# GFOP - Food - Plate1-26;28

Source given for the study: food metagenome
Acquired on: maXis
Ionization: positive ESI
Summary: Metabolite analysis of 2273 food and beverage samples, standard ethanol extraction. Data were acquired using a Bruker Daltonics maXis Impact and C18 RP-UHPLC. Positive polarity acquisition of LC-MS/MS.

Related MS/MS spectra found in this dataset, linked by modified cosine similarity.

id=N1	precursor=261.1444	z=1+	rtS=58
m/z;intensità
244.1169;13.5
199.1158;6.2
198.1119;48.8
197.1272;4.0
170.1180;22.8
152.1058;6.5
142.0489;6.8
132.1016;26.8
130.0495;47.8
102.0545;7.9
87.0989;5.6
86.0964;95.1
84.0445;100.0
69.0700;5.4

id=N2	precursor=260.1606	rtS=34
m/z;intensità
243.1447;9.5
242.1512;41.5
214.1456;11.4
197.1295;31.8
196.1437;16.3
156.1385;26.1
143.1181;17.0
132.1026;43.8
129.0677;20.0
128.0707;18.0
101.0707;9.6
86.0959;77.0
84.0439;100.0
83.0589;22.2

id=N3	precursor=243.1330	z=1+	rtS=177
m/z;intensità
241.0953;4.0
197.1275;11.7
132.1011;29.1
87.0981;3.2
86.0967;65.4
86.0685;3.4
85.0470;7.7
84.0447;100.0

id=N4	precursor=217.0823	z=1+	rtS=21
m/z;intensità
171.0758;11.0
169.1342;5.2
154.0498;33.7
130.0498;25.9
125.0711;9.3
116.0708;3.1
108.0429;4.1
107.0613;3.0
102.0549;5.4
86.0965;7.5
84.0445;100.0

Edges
N1 - N4: 44.0621 (+C3H8)
N1 - N2: 0.9839 (+O -HN)
N1 - N3: 18.0115 (+H2O)

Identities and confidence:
N1: Level 2: gamma-Glutamylleucine | C11H20N2O5 | [M+H]+ | C(N)(CCC(=O)NC(CC(C)C)C(=O)O)C(=O)O No standard was run, so an isomer is possible. Belongs to Organic acids and derivatives > Carboxylic acids and derivatives.
N4: The ion is C8H13N2O5+. Likely class: Carboxylic acids and derivatives.
N2: N1 +HN -O, so C11H21N3O4 as [M+H]+; structure inferred from the neighbour only. Probably O replaced by NH (such as acid to amide); the site is not known.
N3: The ion is C11H19N2O4+. Likely class: Carboxylic acids and derivatives.
